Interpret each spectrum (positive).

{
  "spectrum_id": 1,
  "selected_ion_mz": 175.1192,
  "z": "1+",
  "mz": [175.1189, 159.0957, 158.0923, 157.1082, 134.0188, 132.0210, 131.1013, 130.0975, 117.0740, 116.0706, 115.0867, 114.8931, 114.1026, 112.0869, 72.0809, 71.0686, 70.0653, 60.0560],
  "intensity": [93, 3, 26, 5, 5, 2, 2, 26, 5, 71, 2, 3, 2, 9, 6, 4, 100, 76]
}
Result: Level 2: Arginine | C6H14N4O2 | [M+H]+ | N=C(N)NCCCC(N)C(=O)O. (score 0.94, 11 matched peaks). RT 14 s.
Peak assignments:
  m/z 175.1189 C6H15N4O2+ precursor
  m/z 158.0923 C6H12N3O2+ loss of NH3
  m/z 157.1082 C6H13N4O+ loss of H2O
  m/z 130.0975 C5H12N3O+ loss of CH3NO
  m/z 116.0706 C5H10NO2+ (*CCCC(N)C(=O)O)
  m/z 115.0867 C5H11N2O+ loss of CH4N2O
  m/z 114.1026 C5H12N3+ loss of CH3NO2
  m/z 112.0869 C5H10N3+ loss of CH5NO2
  m/z 72.0809 C4H10N+ loss of C2H5N3O2
  m/z 70.0653 C4H8N+ loss of C2H7N3O2

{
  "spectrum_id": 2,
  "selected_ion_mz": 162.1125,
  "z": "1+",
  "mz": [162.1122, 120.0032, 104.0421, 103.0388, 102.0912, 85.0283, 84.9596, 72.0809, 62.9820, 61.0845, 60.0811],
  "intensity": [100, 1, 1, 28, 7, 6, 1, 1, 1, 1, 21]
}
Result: Ion formula C7H16NO3+; adduct and structure open. Confidence 1.00. RT 16 s.
Peak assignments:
  m/z 162.1122 C7H16NO3+ precursor
  m/z 103.0388 C4H7O3+ loss of C3H9N
  m/z 102.0912 C5H12NO+ loss of C2H4O2
  m/z 85.0283 C4H5O2+ loss of C3H11NO
  m/z 60.0811 C3H10N+ loss of C4H6O3

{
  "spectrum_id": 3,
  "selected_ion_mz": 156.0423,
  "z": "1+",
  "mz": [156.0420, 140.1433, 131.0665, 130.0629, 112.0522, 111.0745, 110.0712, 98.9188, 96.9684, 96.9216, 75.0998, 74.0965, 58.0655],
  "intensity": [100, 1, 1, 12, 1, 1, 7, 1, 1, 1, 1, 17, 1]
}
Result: No annotation. RT 16 s.

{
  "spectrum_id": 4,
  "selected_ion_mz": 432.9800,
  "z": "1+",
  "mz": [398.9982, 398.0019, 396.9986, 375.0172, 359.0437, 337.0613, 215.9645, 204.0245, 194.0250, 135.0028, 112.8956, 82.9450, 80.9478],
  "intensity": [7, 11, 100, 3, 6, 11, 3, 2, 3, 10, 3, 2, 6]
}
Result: Not annotated. RT 18 s.

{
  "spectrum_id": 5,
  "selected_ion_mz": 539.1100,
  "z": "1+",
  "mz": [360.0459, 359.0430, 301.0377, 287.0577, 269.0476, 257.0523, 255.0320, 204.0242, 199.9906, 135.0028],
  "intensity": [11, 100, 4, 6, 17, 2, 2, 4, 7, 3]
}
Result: No confident match or formula. RT 19 s.

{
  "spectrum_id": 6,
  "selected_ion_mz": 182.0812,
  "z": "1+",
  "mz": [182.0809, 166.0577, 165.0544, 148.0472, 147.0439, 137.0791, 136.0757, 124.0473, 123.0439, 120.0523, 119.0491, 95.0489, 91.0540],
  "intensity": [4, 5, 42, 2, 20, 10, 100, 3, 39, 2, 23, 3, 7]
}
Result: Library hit: Tyrosine; C9H11NO3; [M+H]+; NC(Cc1ccc(O)cc1)C(=O)O. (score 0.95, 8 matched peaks). RT 19 s.
Peak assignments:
  m/z 182.0809 C9H12NO3+ precursor
  m/z 165.0544 C9H9O3+ loss of NH3
  m/z 147.0439 C9H7O2+ loss of H2O + NH3
  m/z 136.0757 C8H10NO+ loss of CH2O2
  m/z 123.0439 C7H7O2+ loss of C2H5NO
  m/z 119.0491 C8H7O+ loss of CH5NO2
  m/z 95.0489 C6H7O+ loss of C3H5NO2
  m/z 91.0540 C7H7+ loss of C2H5NO3

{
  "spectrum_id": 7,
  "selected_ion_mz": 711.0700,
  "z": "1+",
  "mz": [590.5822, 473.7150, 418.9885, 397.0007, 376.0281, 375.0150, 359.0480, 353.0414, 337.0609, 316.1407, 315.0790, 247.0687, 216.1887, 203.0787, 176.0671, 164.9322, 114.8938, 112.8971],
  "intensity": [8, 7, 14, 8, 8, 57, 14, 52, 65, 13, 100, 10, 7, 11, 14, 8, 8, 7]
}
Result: Unknown. RT 22 s.

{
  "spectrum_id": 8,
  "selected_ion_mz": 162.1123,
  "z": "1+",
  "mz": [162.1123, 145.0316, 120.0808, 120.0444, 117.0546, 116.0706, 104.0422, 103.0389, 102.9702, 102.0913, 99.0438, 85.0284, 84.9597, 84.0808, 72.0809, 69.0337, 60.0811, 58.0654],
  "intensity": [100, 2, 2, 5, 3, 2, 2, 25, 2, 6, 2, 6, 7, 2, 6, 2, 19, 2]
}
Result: Ion formula C7H16NO3+; adduct and structure open. Confidence 1.00. RT 26 s.
Peak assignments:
  m/z 162.1123 C7H16NO3+ precursor
  m/z 117.0546 C5H9O3+ loss of C2H7N
  m/z 116.0706 C5H10NO2+ loss of C2H6O
  m/z 103.0389 C4H7O3+ loss of C3H9N
  m/z 102.0913 C5H12NO+ loss of C2H4O2
  m/z 99.0438 C5H7O2+ loss of C2H9NO
  m/z 85.0284 C4H5O2+ loss of C3H11NO
  m/z 84.0808 C5H10N+ loss of C2H6O3
  m/z 72.0809 C4H10N+ loss of C3H6O3
  m/z 69.0337 C4H5O+ loss of C3H11NO2
  m/z 60.0811 C3H10N+ loss of C4H6O3
  m/z 58.0654 C3H8N+ loss of C4H8O3

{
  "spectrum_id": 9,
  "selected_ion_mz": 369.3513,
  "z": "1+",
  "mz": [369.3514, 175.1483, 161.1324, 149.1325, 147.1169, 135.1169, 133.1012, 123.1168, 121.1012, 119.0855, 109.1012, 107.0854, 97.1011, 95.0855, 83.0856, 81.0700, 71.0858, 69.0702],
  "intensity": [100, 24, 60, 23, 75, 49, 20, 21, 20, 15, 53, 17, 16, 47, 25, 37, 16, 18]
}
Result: Ion formula C27H45+; adduct and structure open. Confidence 1.00. RT 34 s.
Peak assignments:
  m/z 369.3514 C27H45+ precursor
  m/z 175.1483 C13H19+ loss of C14H26
  m/z 161.1324 C12H17+
  m/z 149.1325 C11H17+
  m/z 147.1169 C11H15+
  m/z 135.1169 C10H15+
  m/z 133.1012 C10H13+
  m/z 123.1168 C9H15+
  m/z 121.1012 C9H13+
  m/z 119.0855 C9H11+
  m/z 109.1012 C8H13+
  m/z 107.0854 C8H11+
  m/z 97.1011 C7H13+
  m/z 95.0855 C7H11+
  m/z 83.0856 C6H11+
  m/z 81.0700 C6H9+
  m/z 71.0858 C5H11+
  m/z 69.0702 C5H9+

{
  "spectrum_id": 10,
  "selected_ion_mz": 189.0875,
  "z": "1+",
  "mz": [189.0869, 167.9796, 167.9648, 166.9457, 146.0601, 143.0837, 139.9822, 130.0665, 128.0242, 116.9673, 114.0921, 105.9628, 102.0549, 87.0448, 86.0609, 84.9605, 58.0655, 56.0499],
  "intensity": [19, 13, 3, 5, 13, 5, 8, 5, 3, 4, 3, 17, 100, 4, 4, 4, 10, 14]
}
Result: Ion formula C7H13N2O4+; adduct and structure open. Confidence 0.98. RT 39 s.
Peak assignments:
  m/z 189.0869 C7H13N2O4+ precursor
  m/z 102.0549 C4H8NO2+ loss of C3H5NO2
  m/z 87.0448 C4H7O2+ loss of C3H6N2O2
  m/z 86.0609 C4H8NO+ loss of C3H5NO3
  m/z 58.0655 C3H8N+ loss of C4H5NO4
  m/z 56.0499 C3H6N+ loss of C4H7NO4

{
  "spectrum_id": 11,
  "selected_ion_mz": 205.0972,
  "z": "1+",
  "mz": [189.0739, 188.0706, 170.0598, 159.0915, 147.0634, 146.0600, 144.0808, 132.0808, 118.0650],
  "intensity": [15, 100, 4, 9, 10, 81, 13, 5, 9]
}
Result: Neutral formula C11H12N2O2 ([M+H]+); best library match Tryptophan, SMILES NC(Cc1c[nH]c2ccccc12)C(=O)O. Ambiguous: O=C(O)CNCc1c[nH]c2ccccc12 fits too. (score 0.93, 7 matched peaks). RT 43 s.
Peak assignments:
  m/z 188.0706 C11H10NO2+ loss of NH3
  m/z 170.0598 C11H8NO+ loss of H2O + NH3
  m/z 159.0915 C10H11N2+ loss of CH2O2
  m/z 146.0600 C9H8NO+ loss of C2H5NO
  m/z 144.0808 C10H10N+ loss of CH3NO2
  m/z 132.0808 C9H10N+ loss of C2H3NO2
  m/z 118.0650 C8H8N+ loss of C3H5NO2

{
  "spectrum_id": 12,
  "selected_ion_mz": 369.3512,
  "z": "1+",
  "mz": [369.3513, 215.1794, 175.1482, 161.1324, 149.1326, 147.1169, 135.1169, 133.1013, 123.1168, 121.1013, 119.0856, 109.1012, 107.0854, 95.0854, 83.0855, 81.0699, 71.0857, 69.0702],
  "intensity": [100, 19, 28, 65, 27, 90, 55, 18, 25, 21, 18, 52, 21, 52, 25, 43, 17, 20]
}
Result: Ion formula C27H45+; adduct and structure open. Confidence 1.00. RT 45 s.
Peak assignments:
  m/z 369.3513 C27H45+ precursor
  m/z 215.1794 C16H23+ loss of C11H22
  m/z 175.1482 C13H19+ loss of C14H26
  m/z 161.1324 C12H17+
  m/z 149.1326 C11H17+
  m/z 147.1169 C11H15+
  m/z 135.1169 C10H15+
  m/z 133.1013 C10H13+
  m/z 123.1168 C9H15+
  m/z 121.1013 C9H13+
  m/z 119.0856 C9H11+
  m/z 109.1012 C8H13+
  m/z 107.0854 C8H11+
  m/z 95.0854 C7H11+
  m/z 83.0855 C6H11+
  m/z 81.0699 C6H9+
  m/z 71.0857 C5H11+
  m/z 69.0702 C5H9+

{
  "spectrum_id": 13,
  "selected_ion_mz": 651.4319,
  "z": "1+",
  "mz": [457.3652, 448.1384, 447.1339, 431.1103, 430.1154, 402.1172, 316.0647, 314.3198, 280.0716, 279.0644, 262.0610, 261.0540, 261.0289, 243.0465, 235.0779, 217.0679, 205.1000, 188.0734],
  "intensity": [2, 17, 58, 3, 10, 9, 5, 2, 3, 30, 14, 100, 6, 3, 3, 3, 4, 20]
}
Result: Unassigned. RT 45 s.

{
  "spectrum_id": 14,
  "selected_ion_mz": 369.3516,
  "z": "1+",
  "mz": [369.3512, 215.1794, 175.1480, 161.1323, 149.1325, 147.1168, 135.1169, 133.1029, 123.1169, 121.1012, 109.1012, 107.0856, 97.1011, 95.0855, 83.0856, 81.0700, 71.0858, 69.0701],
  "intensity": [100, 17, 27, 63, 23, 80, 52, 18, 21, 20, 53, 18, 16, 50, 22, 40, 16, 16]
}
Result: Ion formula C27H45+; adduct and structure open. Confidence 1.00. RT 55 s.
Peak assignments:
  m/z 369.3512 C27H45+ precursor
  m/z 215.1794 C16H23+ loss of C11H22
  m/z 175.1480 C13H19+ loss of C14H26
  m/z 161.1323 C12H17+
  m/z 149.1325 C11H17+
  m/z 147.1168 C11H15+
  m/z 135.1169 C10H15+
  m/z 123.1169 C9H15+
  m/z 121.1012 C9H13+
  m/z 109.1012 C8H13+
  m/z 107.0856 C8H11+
  m/z 97.1011 C7H13+
  m/z 95.0855 C7H11+
  m/z 83.0856 C6H11+
  m/z 81.0700 C6H9+
  m/z 71.0858 C5H11+
  m/z 69.0701 C5H9+

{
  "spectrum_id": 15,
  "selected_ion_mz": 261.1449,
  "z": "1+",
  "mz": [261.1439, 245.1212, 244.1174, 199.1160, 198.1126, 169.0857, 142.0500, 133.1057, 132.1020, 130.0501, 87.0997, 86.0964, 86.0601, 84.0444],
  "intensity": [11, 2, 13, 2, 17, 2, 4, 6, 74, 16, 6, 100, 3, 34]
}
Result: gamma-Glutamylleucine, C11H20N2O5, [M+H]+, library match (level 2). SMILES CC(C)CC(NC(=O)CCC(N)C(=O)O)C(=O)O Isomers are not excluded. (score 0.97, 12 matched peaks). RT 57 s.
Peak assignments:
  m/z 261.1439 C11H21N2O5+ precursor
  m/z 244.1174 C11H18NO5+ loss of NH3
  m/z 198.1126 C10H16NO3+ loss of CH5NO2
  m/z 169.0857 C9H13O3+ loss of C2H8N2O2
  m/z 142.0500 C6H8NO3+ loss of C5H13NO2
  m/z 132.1020 C6H14NO2+ loss of C5H7NO3
  m/z 130.0501 C5H8NO3+ loss of C6H13NO2
  m/z 86.0964 C5H12N+ loss of C6H9NO5
  m/z 86.0601 C4H8NO+ loss of C7H13NO4
  m/z 84.0444 C4H6NO+ loss of C7H15NO4

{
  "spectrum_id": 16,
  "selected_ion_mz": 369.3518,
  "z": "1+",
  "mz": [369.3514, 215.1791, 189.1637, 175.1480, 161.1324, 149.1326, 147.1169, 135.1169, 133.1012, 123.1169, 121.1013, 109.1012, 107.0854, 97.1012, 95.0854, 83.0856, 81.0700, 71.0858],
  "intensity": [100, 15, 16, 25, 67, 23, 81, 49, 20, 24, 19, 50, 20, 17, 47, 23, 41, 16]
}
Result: Ion formula C27H45+; adduct and structure open. Class: Steroids and steroid derivatives. Confidence 1.00. RT 66 s.
Peak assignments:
  m/z 369.3514 C27H45+ precursor
  m/z 215.1791 C16H23+ loss of C11H22
  m/z 189.1637 C14H21+ loss of C13H24
  m/z 175.1480 C13H19+ loss of C14H26
  m/z 161.1324 C12H17+
  m/z 149.1326 C11H17+
  m/z 147.1169 C11H15+
  m/z 135.1169 C10H15+
  m/z 133.1012 C10H13+
  m/z 123.1169 C9H15+
  m/z 121.1013 C9H13+
  m/z 109.1012 C8H13+
  m/z 107.0854 C8H11+
  m/z 97.1012 C7H13+
  m/z 95.0854 C7H11+
  m/z 83.0856 C6H11+
  m/z 81.0700 C6H9+
  m/z 71.0858 C5H11+

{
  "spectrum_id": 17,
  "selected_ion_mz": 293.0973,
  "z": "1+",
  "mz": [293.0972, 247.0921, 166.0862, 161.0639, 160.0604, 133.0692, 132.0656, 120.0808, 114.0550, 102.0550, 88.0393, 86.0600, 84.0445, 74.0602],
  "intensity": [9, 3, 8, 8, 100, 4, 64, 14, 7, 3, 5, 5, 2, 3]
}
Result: EDTA, C10H16N2O8, [M+H]+, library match (level 2). SMILES O=C(O)CN(CCN(CC(=O)O)CC(=O)O)CC(=O)O No standard was run, so an isomer is possible. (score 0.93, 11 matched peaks). RT 72 s.
Peak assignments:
  m/z 293.0972 C10H17N2O8+ precursor
  m/z 247.0921 C9H15N2O6+ loss of CH2O2
  m/z 160.0604 C6H10NO4+ (*CCN(CC(=O)O)CC(=O)O)
  m/z 132.0656 C5H10NO3+ loss of C5H7NO5
  m/z 114.0550 C5H8NO2+ loss of C5H9NO6
  m/z 102.0550 C4H8NO2+ loss of C6H9NO6
  m/z 88.0393 C3H6NO2+
  m/z 86.0600 C4H8NO+
  m/z 74.0602 C3H8NO+

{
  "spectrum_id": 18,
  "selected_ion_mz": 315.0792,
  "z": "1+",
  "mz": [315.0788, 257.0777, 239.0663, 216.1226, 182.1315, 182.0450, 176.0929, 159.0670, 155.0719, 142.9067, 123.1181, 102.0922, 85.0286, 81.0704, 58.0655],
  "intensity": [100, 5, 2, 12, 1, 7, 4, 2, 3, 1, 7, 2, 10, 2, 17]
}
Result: [M+Na]+ of C10H16N2O8: EDTA, O=C(O)CN(CCN(CC(=O)O)CC(=O)O)CC(=O)O. Confidence 0.90. RT 72 s.
Peak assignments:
  m/z 315.0788 C10H16N2NaO8+ precursor
  m/z 257.0777 C10H13N2O6+ loss of H3NaO2
  m/z 239.0663 C10H11N2O5+ loss of H5NaO3
  m/z 182.0450 C8H8NO4+ loss of C2H8NNaO4
  m/z 159.0670 C10H9NO+•
  m/z 102.0922 C5H12NO+
  m/z 85.0286 C4H5O2+
  m/z 81.0704 C6H9+
  m/z 58.0655 C3H8N+
Structure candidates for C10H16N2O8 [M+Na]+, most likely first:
  0.90 EDTA, O=C(O)CN(CCN(CC(=O)O)CC(=O)O)CC(=O)O
  0.10 something else

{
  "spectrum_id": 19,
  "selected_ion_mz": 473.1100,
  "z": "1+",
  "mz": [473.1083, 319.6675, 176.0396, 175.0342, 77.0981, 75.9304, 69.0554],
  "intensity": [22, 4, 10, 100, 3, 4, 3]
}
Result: No confident match or formula. RT 74 s.

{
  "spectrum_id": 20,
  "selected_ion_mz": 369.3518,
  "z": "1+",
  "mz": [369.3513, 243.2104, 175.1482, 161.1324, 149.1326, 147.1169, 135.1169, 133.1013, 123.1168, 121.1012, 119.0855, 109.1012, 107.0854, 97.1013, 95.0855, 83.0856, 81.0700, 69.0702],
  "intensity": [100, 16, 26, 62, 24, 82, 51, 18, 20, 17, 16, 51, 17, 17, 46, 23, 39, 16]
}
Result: Ion formula C27H45+; adduct and structure open. Class: Steroids and steroid derivatives. Confidence 1.00. RT 76 s.
Peak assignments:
  m/z 369.3513 C27H45+ precursor
  m/z 243.2104 C18H27+ loss of C9H18
  m/z 175.1482 C13H19+ loss of C14H26
  m/z 161.1324 C12H17+
  m/z 149.1326 C11H17+
  m/z 147.1169 C11H15+
  m/z 135.1169 C10H15+
  m/z 133.1013 C10H13+
  m/z 123.1168 C9H15+
  m/z 121.1012 C9H13+
  m/z 119.0855 C9H11+
  m/z 109.1012 C8H13+
  m/z 107.0854 C8H11+
  m/z 97.1013 C7H13+
  m/z 95.0855 C7H11+
  m/z 83.0856 C6H11+
  m/z 81.0700 C6H9+
  m/z 69.0702 C5H9+

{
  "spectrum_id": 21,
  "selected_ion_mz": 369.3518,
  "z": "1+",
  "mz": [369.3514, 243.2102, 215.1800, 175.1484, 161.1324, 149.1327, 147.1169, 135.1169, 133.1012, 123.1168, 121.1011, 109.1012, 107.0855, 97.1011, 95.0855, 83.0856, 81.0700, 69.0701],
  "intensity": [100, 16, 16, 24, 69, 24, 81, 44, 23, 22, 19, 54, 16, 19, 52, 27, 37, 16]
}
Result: Ion formula C27H45+; adduct and structure open. Confidence 1.00. RT 86 s.
Peak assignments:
  m/z 369.3514 C27H45+ precursor
  m/z 243.2102 C18H27+ loss of C9H18
  m/z 215.1800 C16H23+ loss of C11H22
  m/z 175.1484 C13H19+ loss of C14H26
  m/z 161.1324 C12H17+
  m/z 149.1327 C11H17+
  m/z 147.1169 C11H15+
  m/z 135.1169 C10H15+
  m/z 133.1012 C10H13+
  m/z 123.1168 C9H15+
  m/z 121.1011 C9H13+
  m/z 109.1012 C8H13+
  m/z 107.0855 C8H11+
  m/z 97.1011 C7H13+
  m/z 95.0855 C7H11+
  m/z 83.0856 C6H11+
  m/z 81.0700 C6H9+
  m/z 69.0701 C5H9+

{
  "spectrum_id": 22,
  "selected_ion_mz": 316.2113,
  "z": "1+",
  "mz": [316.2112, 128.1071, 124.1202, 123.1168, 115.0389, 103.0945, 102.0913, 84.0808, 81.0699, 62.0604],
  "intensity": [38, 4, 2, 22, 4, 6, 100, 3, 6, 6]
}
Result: Ion C16H30NO5+, likely [M+H]+ of C16H29NO5; structure open. Class: Fatty Acyls. Confidence 0.92. RT 94 s.
Peak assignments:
  m/z 316.2112 C16H30NO5+ precursor
  m/z 128.1071 C7H14NO+ loss of C9H16O4
  m/z 123.1168 C9H15+ loss of C7H15NO5
  m/z 115.0389 C5H7O3+
  m/z 102.0913 C5H12NO+
  m/z 81.0699 C6H9+
  m/z 62.0604 C2H8NO+
Structure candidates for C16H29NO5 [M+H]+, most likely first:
  0.11 COC(=O)CCC(=O)OCCN1C(C)(C)CC(O)CC1(C)C
  0.03 CC1(C)CC(OC(=O)CCCC(=O)O)CC(C)(C)N1CCO (in silico)
  0.03 COC(=O)CCC(=O)OC1CC(C)(C)N(CCO)C(C)(C)C1 (in silico)
  0.83 something else

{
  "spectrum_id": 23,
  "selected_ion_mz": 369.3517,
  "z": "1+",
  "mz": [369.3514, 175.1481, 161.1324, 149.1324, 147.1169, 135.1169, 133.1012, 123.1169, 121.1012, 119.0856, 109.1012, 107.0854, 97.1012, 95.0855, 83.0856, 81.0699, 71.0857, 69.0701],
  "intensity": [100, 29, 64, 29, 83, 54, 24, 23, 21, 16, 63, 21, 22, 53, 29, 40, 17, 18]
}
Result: Ion formula C27H45+; adduct and structure open. Confidence 1.00. RT 97 s.
Peak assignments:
  m/z 369.3514 C27H45+ precursor
  m/z 175.1481 C13H19+ loss of C14H26
  m/z 161.1324 C12H17+
  m/z 149.1324 C11H17+
  m/z 147.1169 C11H15+
  m/z 135.1169 C10H15+
  m/z 133.1012 C10H13+
  m/z 123.1169 C9H15+
  m/z 121.1012 C9H13+
  m/z 119.0856 C9H11+
  m/z 109.1012 C8H13+
  m/z 107.0854 C8H11+
  m/z 97.1012 C7H13+
  m/z 95.0855 C7H11+
  m/z 83.0856 C6H11+
  m/z 81.0699 C6H9+
  m/z 71.0857 C5H11+
  m/z 69.0701 C5H9+

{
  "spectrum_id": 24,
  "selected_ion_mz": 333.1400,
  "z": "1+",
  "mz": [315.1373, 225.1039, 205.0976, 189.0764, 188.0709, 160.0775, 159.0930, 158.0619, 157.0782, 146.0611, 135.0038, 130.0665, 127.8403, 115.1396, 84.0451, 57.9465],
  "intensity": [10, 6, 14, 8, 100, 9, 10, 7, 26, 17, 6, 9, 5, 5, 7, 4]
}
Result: Unknown. RT 104 s.

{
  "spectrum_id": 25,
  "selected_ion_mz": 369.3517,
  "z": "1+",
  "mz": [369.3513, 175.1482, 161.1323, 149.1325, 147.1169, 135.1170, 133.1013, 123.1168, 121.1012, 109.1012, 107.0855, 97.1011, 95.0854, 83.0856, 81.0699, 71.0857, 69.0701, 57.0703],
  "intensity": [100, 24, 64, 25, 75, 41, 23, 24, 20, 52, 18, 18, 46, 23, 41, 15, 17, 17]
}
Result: Ion formula C27H45+; adduct and structure open. Confidence 1.00. RT 108 s.
Peak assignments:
  m/z 369.3513 C27H45+ precursor
  m/z 175.1482 C13H19+ loss of C14H26
  m/z 161.1323 C12H17+
  m/z 149.1325 C11H17+
  m/z 147.1169 C11H15+
  m/z 135.1170 C10H15+
  m/z 133.1013 C10H13+
  m/z 123.1168 C9H15+
  m/z 121.1012 C9H13+
  m/z 109.1012 C8H13+
  m/z 107.0855 C8H11+
  m/z 97.1011 C7H13+
  m/z 95.0854 C7H11+
  m/z 83.0856 C6H11+
  m/z 81.0699 C6H9+
  m/z 71.0857 C5H11+
  m/z 69.0701 C5H9+
  m/z 57.0703 C4H9+

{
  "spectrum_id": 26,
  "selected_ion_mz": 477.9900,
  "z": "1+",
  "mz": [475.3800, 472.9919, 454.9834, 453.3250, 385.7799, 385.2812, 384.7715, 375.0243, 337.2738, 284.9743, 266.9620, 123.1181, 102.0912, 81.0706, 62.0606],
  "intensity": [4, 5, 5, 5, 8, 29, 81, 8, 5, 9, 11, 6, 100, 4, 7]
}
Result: Unassigned. RT 113 s.

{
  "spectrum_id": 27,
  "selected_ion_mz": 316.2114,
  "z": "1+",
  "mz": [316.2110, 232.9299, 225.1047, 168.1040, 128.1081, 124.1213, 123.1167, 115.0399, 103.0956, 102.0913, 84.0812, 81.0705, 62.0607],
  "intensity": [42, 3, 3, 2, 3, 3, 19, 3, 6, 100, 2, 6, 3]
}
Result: Ion C16H30NO5+, likely [M+H]+ of C16H29NO5; structure open. Confidence 0.90. RT 117 s.
Peak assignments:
  m/z 316.2110 C16H30NO5+ precursor
  m/z 123.1167 C9H15+ loss of C7H15NO5
  m/z 102.0913 C5H12NO+
  m/z 81.0705 C6H9+
Structure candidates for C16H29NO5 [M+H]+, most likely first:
  0.11 COC(=O)CCC(=O)OCCN1C(C)(C)CC(O)CC1(C)C
  0.03 CC1(C)CC(OC(=O)CCCC(=O)O)CC(C)(C)N1CCO (in silico)
  0.03 COC(=O)CCC(=O)OC1CC(C)(C)N(CCO)C(C)(C)C1 (in silico)
  0.83 something else

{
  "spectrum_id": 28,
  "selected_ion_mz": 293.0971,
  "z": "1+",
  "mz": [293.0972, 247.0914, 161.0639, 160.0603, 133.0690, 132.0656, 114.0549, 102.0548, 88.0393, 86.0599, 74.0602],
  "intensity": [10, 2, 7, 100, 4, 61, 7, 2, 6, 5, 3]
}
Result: Putatively EDTA (C10H16N2O8, [M+H]+): O=C(O)CN(CCN(CC(=O)O)CC(=O)O)CC(=O)O. RT 118 s.
Peak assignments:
  m/z 293.0972 C10H17N2O8+ precursor
  m/z 247.0914 C9H15N2O6+ loss of CH2O2
  m/z 160.0603 C6H10NO4+ (*CCN(CC(=O)O)CC(=O)O)
  m/z 132.0656 C5H10NO3+ loss of C5H7NO5
  m/z 114.0549 C5H8NO2+ loss of C5H9NO6
  m/z 102.0548 C4H8NO2+ loss of C6H9NO6
  m/z 88.0393 C3H6NO2+
  m/z 86.0599 C4H8NO+
  m/z 74.0602 C3H8NO+

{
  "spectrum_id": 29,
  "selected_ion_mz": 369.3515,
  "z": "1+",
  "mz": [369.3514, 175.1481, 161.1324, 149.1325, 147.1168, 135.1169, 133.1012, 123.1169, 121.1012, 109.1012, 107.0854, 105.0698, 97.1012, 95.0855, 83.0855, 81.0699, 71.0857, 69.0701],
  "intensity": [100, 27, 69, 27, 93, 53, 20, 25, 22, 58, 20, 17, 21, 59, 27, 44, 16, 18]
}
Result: Ion formula C27H45+; adduct and structure open. Class: Steroids and steroid derivatives. Confidence 1.00. RT 119 s.
Peak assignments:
  m/z 369.3514 C27H45+ precursor
  m/z 175.1481 C13H19+ loss of C14H26
  m/z 161.1324 C12H17+
  m/z 149.1325 C11H17+
  m/z 147.1168 C11H15+
  m/z 135.1169 C10H15+
  m/z 133.1012 C10H13+
  m/z 123.1169 C9H15+
  m/z 121.1012 C9H13+
  m/z 109.1012 C8H13+
  m/z 107.0854 C8H11+
  m/z 105.0698 C8H9+
  m/z 97.1012 C7H13+
  m/z 95.0855 C7H11+
  m/z 83.0855 C6H11+
  m/z 81.0699 C6H9+
  m/z 71.0857 C5H11+
  m/z 69.0701 C5H9+

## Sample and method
Organism: Homo sapiens
Acquired on: Q Exactive
Preparation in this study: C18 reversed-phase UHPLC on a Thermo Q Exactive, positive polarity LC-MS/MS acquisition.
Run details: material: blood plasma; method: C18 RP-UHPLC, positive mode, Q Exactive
Study: ONR HumanStudy
Repository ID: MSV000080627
